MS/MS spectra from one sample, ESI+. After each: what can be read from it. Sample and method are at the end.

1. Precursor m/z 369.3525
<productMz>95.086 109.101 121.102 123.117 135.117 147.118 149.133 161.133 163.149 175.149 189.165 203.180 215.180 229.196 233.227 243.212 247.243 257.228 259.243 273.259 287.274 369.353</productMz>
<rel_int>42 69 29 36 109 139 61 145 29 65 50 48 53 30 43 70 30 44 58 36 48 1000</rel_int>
<ion>"C7H11+" "C8H13+" "C9H13+" "C9H15+" "C10H15+" "C11H15+" "C11H17+" "C12H17+" "C12H19+" "C13H19+" "C14H21+" "C15H23+" "C16H23+" "C17H25+" "C17H29+" "C18H27+" "C18H31+" "C19H29+" "C19H31+" "C20H33+" "C21H35+" "C27H45+ (precursor)"</ion>
Result: Composition C27H45+; not identified further. Class: Steroids and steroid derivatives. (p = 1.00). Observed at 1678 s.

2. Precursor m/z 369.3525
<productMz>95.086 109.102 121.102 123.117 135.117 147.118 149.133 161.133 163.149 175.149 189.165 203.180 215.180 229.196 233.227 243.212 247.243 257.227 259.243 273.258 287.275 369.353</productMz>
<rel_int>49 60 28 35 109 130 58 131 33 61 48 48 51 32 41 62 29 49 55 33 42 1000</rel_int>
<ion>"C7H11+" "C8H13+" "C9H13+" "C9H15+" "C10H15+" "C11H15+" "C11H17+" "C12H17+" "C12H19+" "C13H19+" "C14H21+" "C15H23+" "C16H23+" "C17H25+" "C17H29+" "C18H27+" "C18H31+" "C19H29+" "C19H31+" "C20H33+" "C21H35+" "C27H45+ (precursor)"</ion>
Result: Composition C27H45+; not identified further. Class: Steroids and steroid derivatives. (p = 1.00). Observed at 1687 s.

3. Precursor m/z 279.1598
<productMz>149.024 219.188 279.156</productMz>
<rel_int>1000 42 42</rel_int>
<ion>"C8H5O3+" "" ""</ion>
Result: Ion C16H23O4+, likely [M+H]+ of C16H22O4; structure open. Class: Benzene and substituted derivatives. (p = 0.96). Observed at 1690 s.
Chance of each structure for C16H22O4 [M+H]+: Dibutyl phthalate, CCCCOC(=O)c1ccccc1C(=O)OCCCC, p=35% | Diisobutyl phthalate, CC(C)COC(=O)c1ccccc1C(=O)OCC(C)C, p=7% | Octyl hydrogen phthalate, CCCCCCCCOC(=O)c1ccccc1C(=O)O, p=5% | not listed, p=53%

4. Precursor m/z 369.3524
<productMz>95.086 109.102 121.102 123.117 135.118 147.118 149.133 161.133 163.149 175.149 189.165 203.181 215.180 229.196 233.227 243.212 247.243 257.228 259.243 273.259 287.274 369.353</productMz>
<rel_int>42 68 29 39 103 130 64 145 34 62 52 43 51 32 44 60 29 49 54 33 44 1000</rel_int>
<ion>"C7H11+" "C8H13+" "C9H13+" "C9H15+" "C10H15+" "C11H15+" "C11H17+" "C12H17+" "C12H19+" "C13H19+" "C14H21+" "C15H23+" "C16H23+" "C17H25+" "C17H29+" "C18H27+" "C18H31+" "C19H29+" "C19H31+" "C20H33+" "C21H35+" "C27H45+ (precursor)"</ion>
Result: Composition C27H45+; not identified further. Class: Steroids and steroid derivatives. (p = 1.00). Observed at 1697 s.

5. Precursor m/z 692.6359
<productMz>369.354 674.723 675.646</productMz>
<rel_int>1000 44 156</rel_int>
<ion>"C27H45+" "" ""</ion>
Result: Lipid CE 20:3 (C47H78O2, [M+NH4]+); chains and positions are not fixed. (p = 0.91). Observed at 1702 s.

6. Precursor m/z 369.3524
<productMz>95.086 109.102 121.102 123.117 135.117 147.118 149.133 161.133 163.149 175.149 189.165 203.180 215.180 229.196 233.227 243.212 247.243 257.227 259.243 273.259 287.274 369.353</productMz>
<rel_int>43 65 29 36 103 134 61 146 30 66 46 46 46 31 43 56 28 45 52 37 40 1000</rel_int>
<ion>"C7H11+" "C8H13+" "C9H13+" "C9H15+" "C10H15+" "C11H15+" "C11H17+" "C12H17+" "C12H19+" "C13H19+" "C14H21+" "C15H23+" "C16H23+" "C17H25+" "C17H29+" "C18H27+" "C18H31+" "C19H29+" "C19H31+" "C20H33+" "C21H35+" "C27H45+ (precursor)"</ion>
Result: Composition C27H45+; not identified further. Class: Steroids and steroid derivatives. (p = 1.00). Observed at 1706 s.

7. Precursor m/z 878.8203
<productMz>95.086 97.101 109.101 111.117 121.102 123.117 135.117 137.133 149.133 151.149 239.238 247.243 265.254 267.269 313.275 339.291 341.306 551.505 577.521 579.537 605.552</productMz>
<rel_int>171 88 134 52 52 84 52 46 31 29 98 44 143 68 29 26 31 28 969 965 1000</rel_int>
<ion>"C7H11+" "C7H13+" "C8H13+" "C8H15+" "C9H13+" "C9H15+" "C10H15+" "C10H17+" "" "" "C16H31O+" "C18H31+" "C18H33O+" "C18H35O+" "" "" "" "" "C37H69O4+" "C37H71O4+" "C39H73O4+"</ion>
Result: triacylglycerol; TG 52:1; C55H104O6; [M+NH4]+. Observed at 1710 s.

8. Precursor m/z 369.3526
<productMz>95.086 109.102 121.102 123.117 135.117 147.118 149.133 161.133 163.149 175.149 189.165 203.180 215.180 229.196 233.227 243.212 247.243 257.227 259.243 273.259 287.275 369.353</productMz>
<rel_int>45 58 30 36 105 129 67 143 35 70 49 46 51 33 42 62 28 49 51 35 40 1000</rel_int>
<ion>"C7H11+" "C8H13+" "C9H13+" "C9H15+" "C10H15+" "C11H15+" "C11H17+" "C12H17+" "C12H19+" "C13H19+" "C14H21+" "C15H23+" "C16H23+" "C17H25+" "C17H29+" "C18H27+" "C18H31+" "C19H29+" "C19H31+" "C20H33+" "C21H35+" "C27H45+ (precursor)"</ion>
Result: Composition C27H45+; not identified further. Class: Steroids and steroid derivatives. (p = 1.00). Observed at 1716 s.

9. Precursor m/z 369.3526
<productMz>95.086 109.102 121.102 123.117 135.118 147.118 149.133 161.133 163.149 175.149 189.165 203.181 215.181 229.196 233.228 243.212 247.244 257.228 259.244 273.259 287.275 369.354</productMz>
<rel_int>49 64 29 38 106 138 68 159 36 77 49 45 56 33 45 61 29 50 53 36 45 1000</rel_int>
<ion>"C7H11+" "C8H13+" "C9H13+" "C9H15+" "C10H15+" "C11H15+" "C11H17+" "C12H17+" "C12H19+" "C13H19+" "C14H21+" "C15H23+" "C16H23+" "C17H25+" "C17H29+" "C18H27+" "C18H31+" "C19H29+" "C19H31+" "C20H33+" "C21H35+" "C27H45+ (precursor)"</ion>
Result: Composition C27H45+; not identified further. Class: Steroids and steroid derivatives. (p = 1.00). Observed at 1731 s.

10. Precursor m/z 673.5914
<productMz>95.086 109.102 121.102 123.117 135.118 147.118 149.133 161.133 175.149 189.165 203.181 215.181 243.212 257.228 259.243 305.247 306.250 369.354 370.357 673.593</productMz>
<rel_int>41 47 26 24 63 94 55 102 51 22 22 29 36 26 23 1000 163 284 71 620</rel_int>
<ion>"C7H11+" "C8H13+" "" "" "C10H15+" "C11H15+" "C11H17+" "C12H17+" "C13H19+" "" "" "" "" "" "" "C18H34NaO2+" "" "C27H45+" "" "C45H78NaO2+ (precursor)"</ion>
Result: Ion C45H78NaO2+, likely [M+Na]+ of C45H78O2; structure open. Class: Steroids and steroid derivatives. (p = 0.97). Observed at 1733 s.

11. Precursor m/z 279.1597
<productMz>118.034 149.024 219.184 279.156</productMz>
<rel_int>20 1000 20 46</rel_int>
<ion>"" "C8H5O3+" "" ""</ion>
Result: Ion C16H23O4+, likely [M+H]+ of C16H22O4; structure open. (p = 0.96). Observed at 1742 s.
Chance of each structure for C16H22O4 [M+H]+: Dibutyl phthalate, CCCCOC(=O)c1ccccc1C(=O)OCCCC, p=35% | Diisobutyl phthalate, CC(C)COC(=O)c1ccccc1C(=O)OCC(C)C, p=7% | Octyl hydrogen phthalate, CCCCCCCCOC(=O)c1ccccc1C(=O)O, p=6% | not listed, p=52%

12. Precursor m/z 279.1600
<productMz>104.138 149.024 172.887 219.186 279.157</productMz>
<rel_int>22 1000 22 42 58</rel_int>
<ion>"" "C8H5O3+" "" "" "C16H23O4+ (precursor)"</ion>
Result: Ion C16H23O4+, likely [M+H]+ of C16H22O4; structure open. Class: Benzene and substituted derivatives. (p = 0.91). Observed at 1784 s.
Chance of each structure for C16H22O4 [M+H]+: Dibutyl phthalate, CCCCOC(=O)c1ccccc1C(=O)OCCCC, p=35% | Diisobutyl phthalate, CC(C)COC(=O)c1ccccc1C(=O)OCC(C)C, p=7% | Octyl hydrogen phthalate, CCCCCCCCOC(=O)c1ccccc1C(=O)O, p=6% | 2-Methyl butyl propyl phthalate, CCCOC(=O)c1ccccc1C(=O)OCC(C)CC, p=3% | not listed, p=49%

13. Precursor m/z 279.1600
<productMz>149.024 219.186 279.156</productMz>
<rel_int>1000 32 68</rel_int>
<ion>"C8H5O3+" "" ""</ion>
Result: Ion C16H23O4+, likely [M+H]+ of C16H22O4; structure open. Class: Benzene and substituted derivatives. (p = 0.92). Observed at 1818 s.
Chance of each structure for C16H22O4 [M+H]+: Dibutyl phthalate, CCCCOC(=O)c1ccccc1C(=O)OCCCC, p=35% | Diisobutyl phthalate, CC(C)COC(=O)c1ccccc1C(=O)OCC(C)C, p=8% | Octyl hydrogen phthalate, CCCCCCCCOC(=O)c1ccccc1C(=O)O, p=6% | not listed, p=51%

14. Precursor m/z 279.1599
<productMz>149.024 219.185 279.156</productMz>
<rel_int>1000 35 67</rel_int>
<ion>"C8H5O3+" "" ""</ion>
Result: Ion C16H23O4+, likely [M+H]+ of C16H22O4; structure open. Class: Benzene and substituted derivatives. (p = 0.96). Observed at 1841 s.
Chance of each structure for C16H22O4 [M+H]+: Diisobutyl phthalate, CC(C)COC(=O)c1ccccc1C(=O)OCC(C)C, p=22% | Dibutyl phthalate, CCCCOC(=O)c1ccccc1C(=O)OCCCC, p=7% | Octyl hydrogen phthalate, CCCCCCCCOC(=O)c1ccccc1C(=O)O, p=6% | not listed, p=65%

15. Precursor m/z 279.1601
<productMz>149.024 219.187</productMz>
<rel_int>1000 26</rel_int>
<ion>"C8H5O3+" ""</ion>
Result: Ion C16H23O4+, likely [M+H]+ of C16H22O4; structure open. Class: Benzene and substituted derivatives. (p = 0.90). Observed at 1852 s.
Chance of each structure for C16H22O4 [M+H]+: Dibutyl phthalate, CCCCOC(=O)c1ccccc1C(=O)OCCCC, p=35% | Diisobutyl phthalate, CC(C)COC(=O)c1ccccc1C(=O)OCC(C)C, p=8% | Octyl hydrogen phthalate, CCCCCCCCOC(=O)c1ccccc1C(=O)O, p=6% | not listed, p=51%

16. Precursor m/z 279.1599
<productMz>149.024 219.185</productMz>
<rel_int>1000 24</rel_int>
<ion>"C8H5O3+" ""</ion>
Result: Ion C16H23O4+, likely [M+H]+ of C16H22O4; structure open. (p = 0.95). Observed at 1863 s.
Chance of each structure for C16H22O4 [M+H]+: Dibutyl phthalate, CCCCOC(=O)c1ccccc1C(=O)OCCCC, p=35% | Diisobutyl phthalate, CC(C)COC(=O)c1ccccc1C(=O)OCC(C)C, p=7% | Octyl hydrogen phthalate, CCCCCCCCOC(=O)c1ccccc1C(=O)O, p=7% | not listed, p=51%

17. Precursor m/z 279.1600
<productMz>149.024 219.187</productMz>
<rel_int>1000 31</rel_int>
<ion>"C8H5O3+" ""</ion>
Result: Ion C16H23O4+, likely [M+H]+ of C16H22O4; structure open. Class: Benzene and substituted derivatives. (p = 0.90). Observed at 1873 s.
Chance of each structure for C16H22O4 [M+H]+: Diisobutyl phthalate, CC(C)COC(=O)c1ccccc1C(=O)OCC(C)C, p=30% | Dibutyl phthalate, CCCCOC(=O)c1ccccc1C(=O)OCCCC, p=7% | Octyl hydrogen phthalate, CCCCCCCCOC(=O)c1ccccc1C(=O)O, p=7% | not listed, p=56%

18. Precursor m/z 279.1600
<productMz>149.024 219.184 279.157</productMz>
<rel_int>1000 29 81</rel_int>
<ion>"C8H5O3+" "" ""</ion>
Result: Ion C16H23O4+, likely [M+H]+ of C16H22O4; structure open. Class: Benzene and substituted derivatives. (p = 0.90). Observed at 1940 s.
Chance of each structure for C16H22O4 [M+H]+: Diisobutyl phthalate, CC(C)COC(=O)c1ccccc1C(=O)OCC(C)C, p=30% | Dibutyl phthalate, CCCCOC(=O)c1ccccc1C(=O)OCCCC, p=8% | Octyl hydrogen phthalate, CCCCCCCCOC(=O)c1ccccc1C(=O)O, p=7% | not listed, p=55%

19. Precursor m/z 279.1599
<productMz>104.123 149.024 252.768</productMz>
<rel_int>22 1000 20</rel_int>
<ion>"" "C8H5O3+" ""</ion>
Result: Ion C16H23O4+, likely [M+H]+ of C16H22O4; structure open. (p = 0.91). Observed at 1962 s.
Chance of each structure for C16H22O4 [M+H]+: Diisobutyl phthalate, CC(C)COC(=O)c1ccccc1C(=O)OCC(C)C, p=30% | Dibutyl phthalate, CCCCOC(=O)c1ccccc1C(=O)OCCCC, p=8% | Octyl hydrogen phthalate, CCCCCCCCOC(=O)c1ccccc1C(=O)O, p=7% | not listed, p=55%

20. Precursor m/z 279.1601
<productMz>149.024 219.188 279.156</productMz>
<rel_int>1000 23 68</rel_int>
<ion>"C8H5O3+" "" ""</ion>
Result: Ion C16H23O4+, likely [M+H]+ of C16H22O4; structure open. (p = 0.93). Observed at 1973 s.
Chance of each structure for C16H22O4 [M+H]+: Diisobutyl phthalate, CC(C)COC(=O)c1ccccc1C(=O)OCC(C)C, p=30% | Dibutyl phthalate, CCCCOC(=O)c1ccccc1C(=O)OCCCC, p=7% | Octyl hydrogen phthalate, CCCCCCCCOC(=O)c1ccccc1C(=O)O, p=6% | not listed, p=57%

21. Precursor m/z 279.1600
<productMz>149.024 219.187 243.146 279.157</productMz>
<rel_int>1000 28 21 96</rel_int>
<ion>"C8H5O3+" "" "" ""</ion>
Result: Ion C16H23O4+, likely [M+H]+ of C16H22O4; structure open. Class: Benzene and substituted derivatives. (p = 0.93). Observed at 2018 s.
Chance of each structure for C16H22O4 [M+H]+: Dibutyl phthalate, CCCCOC(=O)c1ccccc1C(=O)OCCCC, p=35% | Diisobutyl phthalate, CC(C)COC(=O)c1ccccc1C(=O)OCC(C)C, p=7% | Octyl hydrogen phthalate, CCCCCCCCOC(=O)c1ccccc1C(=O)O, p=6% | not listed, p=52%

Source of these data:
Acquired on: LTQ Velos ETD
Study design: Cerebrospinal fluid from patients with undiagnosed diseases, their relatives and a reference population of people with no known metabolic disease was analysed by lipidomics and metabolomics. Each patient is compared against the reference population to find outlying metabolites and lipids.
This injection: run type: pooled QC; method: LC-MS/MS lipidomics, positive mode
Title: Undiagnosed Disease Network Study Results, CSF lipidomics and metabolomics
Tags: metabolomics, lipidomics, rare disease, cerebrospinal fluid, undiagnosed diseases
